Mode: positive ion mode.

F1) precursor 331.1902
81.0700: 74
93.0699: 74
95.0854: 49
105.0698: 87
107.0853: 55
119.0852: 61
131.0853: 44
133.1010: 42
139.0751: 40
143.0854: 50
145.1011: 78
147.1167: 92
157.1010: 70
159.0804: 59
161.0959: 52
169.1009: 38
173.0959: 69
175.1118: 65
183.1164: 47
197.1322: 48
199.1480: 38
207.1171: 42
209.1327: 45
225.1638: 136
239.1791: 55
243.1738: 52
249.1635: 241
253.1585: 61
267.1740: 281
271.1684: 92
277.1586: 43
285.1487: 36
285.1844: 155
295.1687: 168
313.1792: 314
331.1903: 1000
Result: Composition C20H27O4+; not identified further. tR 168 s.
Peak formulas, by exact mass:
- m/z 81.0700 C6H9+
- m/z 93.0699 C7H9+
- m/z 95.0854 C7H11+
- m/z 105.0698 C8H9+
- m/z 107.0853 C8H11+
- m/z 119.0852 C9H11+
- m/z 131.0853 C10H11+
- m/z 133.1010 C10H13+
- m/z 139.0751 C8H11O2+
- m/z 143.0854 C11H11+
- m/z 145.1011 C11H13+
- m/z 147.1167 C11H15+
- m/z 157.1010 C12H13+
- m/z 159.0804 C11H11O+
- m/z 161.0959 C11H13O+
- m/z 169.1009 C13H13+
- m/z 173.0959 C12H13O+
- m/z 175.1118 C12H15O+
- m/z 183.1164 C14H15+
- m/z 197.1322 C15H17+
- m/z 199.1480 C15H19+
- m/z 209.1327 C16H17+
- m/z 225.1638 C17H21+
- m/z 239.1791 C18H23+ (loss of C2H4O4)
- m/z 243.1738 C17H23O+ (loss of C3H4O3)
- m/z 249.1635 C19H21+ (loss of CH6O4)
- m/z 253.1585 C18H21O+ (loss of C2H6O3)
- m/z 267.1740 C19H23O+ (loss of CH2O2 + H2O)
- m/z 271.1684 C18H23O2+ (loss of C2H4O2)
- m/z 277.1586 C20H21O+ (loss of 3 H2O)
- m/z 285.1487 C18H21O3+ (loss of C2H6O)
- m/z 285.1844 C19H25O2+ (loss of CH2O2)
- m/z 295.1687 C20H23O2+ (loss of 2 H2O)
- m/z 313.1792 C20H25O3+ (loss of H2O)
- m/z 331.1903 precursor

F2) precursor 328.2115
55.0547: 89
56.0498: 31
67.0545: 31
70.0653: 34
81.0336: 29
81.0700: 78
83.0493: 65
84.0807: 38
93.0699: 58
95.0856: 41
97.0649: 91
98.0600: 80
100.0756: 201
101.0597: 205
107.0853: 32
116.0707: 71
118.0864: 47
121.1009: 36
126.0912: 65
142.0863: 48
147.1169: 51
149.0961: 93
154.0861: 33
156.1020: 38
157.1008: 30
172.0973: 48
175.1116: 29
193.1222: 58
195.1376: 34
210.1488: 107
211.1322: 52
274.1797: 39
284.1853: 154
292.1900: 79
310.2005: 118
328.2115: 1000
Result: Composition C17H30NO5+; not identified further. tR 167 s.
Peak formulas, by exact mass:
- m/z 55.0547 C4H7+
- m/z 56.0498 C3H6N+
- m/z 67.0545 C5H7+
- m/z 70.0653 C4H8N+
- m/z 81.0336 C5H5O+
- m/z 81.0700 C6H9+
- m/z 83.0493 C5H7O+
- m/z 84.0807 C5H10N+
- m/z 93.0699 C7H9+
- m/z 95.0856 C7H11+
- m/z 97.0649 C6H9O+
- m/z 98.0600 C5H8NO+
- m/z 100.0756 C5H10NO+
- m/z 101.0597 C5H9O2+
- m/z 107.0853 C8H11+
- m/z 116.0707 C5H10NO2+
- m/z 118.0864 C5H12NO2+
- m/z 121.1009 C9H13+
- m/z 126.0912 C7H12NO+
- m/z 142.0863 C7H12NO2+
- m/z 147.1169 C11H15+
- m/z 149.0961 C10H13O+
- m/z 154.0861 C8H12NO2+
- m/z 156.1020 C8H14NO2+
- m/z 157.1008 C12H13+
- m/z 172.0973 C8H14NO3+
- m/z 175.1116 C12H15O+
- m/z 193.1222 C12H17O2+
- m/z 195.1376 C12H19O2+
- m/z 210.1488 C12H20NO2+
- m/z 211.1322 C12H19O3+
- m/z 274.1797 C17H24NO2+ (loss of 3 H2O)
- m/z 284.1853 C15H26NO4+ (loss of C2H4O)
- m/z 292.1900 C17H26NO3+ (loss of 2 H2O)
- m/z 310.2005 C17H28NO4+ (loss of H2O)
- m/z 328.2115 precursor

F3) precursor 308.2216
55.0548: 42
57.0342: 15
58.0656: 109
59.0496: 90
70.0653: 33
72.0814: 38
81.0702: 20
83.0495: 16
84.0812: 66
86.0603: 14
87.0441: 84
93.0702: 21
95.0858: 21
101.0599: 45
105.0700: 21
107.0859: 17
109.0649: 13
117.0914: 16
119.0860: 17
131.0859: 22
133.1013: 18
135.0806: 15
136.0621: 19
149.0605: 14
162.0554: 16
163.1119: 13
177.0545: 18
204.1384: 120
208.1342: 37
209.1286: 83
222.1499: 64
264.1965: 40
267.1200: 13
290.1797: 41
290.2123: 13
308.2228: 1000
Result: Composition C18H30NO3+; not identified further. tR 168 s.
Chance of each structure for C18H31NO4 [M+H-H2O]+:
- Bisoprolol, CC(C)NCC(O)COc1ccc(COCCOC(C)C)cc1 (0.11)
- something else (0.89)
Peak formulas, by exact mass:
- m/z 55.0548 C4H7+
- m/z 57.0342 C3H5O+
- m/z 58.0656 C3H8N+
- m/z 59.0496 C3H7O+
- m/z 70.0653 C4H8N+
- m/z 72.0814 C4H10N+
- m/z 81.0702 C6H9+
- m/z 83.0495 C5H7O+
- m/z 84.0812 C5H10N+
- m/z 86.0603 C4H8NO+
- m/z 87.0441 C4H7O2+
- m/z 93.0702 C7H9+
- m/z 95.0858 C7H11+
- m/z 101.0599 C5H9O2+
- m/z 105.0700 C8H9+
- m/z 107.0859 C8H11+
- m/z 109.0649 C7H9O+
- m/z 117.0914 C6H13O2+
- m/z 119.0860 C9H11+
- m/z 131.0859 C10H11+
- m/z 133.1013 C10H13+
- m/z 135.0806 C9H11O+
- m/z 149.0605 C9H9O2+
- m/z 162.0554 C9H8NO2+
- m/z 163.1119 C11H15O+
- m/z 204.1384 C13H18NO+
- m/z 264.1965 C16H26NO2+ (loss of C2H4O)
- m/z 290.2123 C18H28NO2+ (loss of H2O)
- m/z 308.2228 precursor

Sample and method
Organism: Mus musculus
MS platform: Q Exactive
Study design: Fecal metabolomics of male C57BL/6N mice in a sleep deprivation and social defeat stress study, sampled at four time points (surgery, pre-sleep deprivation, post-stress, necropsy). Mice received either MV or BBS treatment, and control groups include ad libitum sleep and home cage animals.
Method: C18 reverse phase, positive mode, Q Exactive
Material: stool
Latitude and longitude as deposited: 42.06 N, 87.67 W
Treatment: BBS (control)
Extract: methanol-water (1:1)
Time: surgery
Sleep: ad libitum
Strain: C57BL/6N
Study: ONR Primary - Stool
Repository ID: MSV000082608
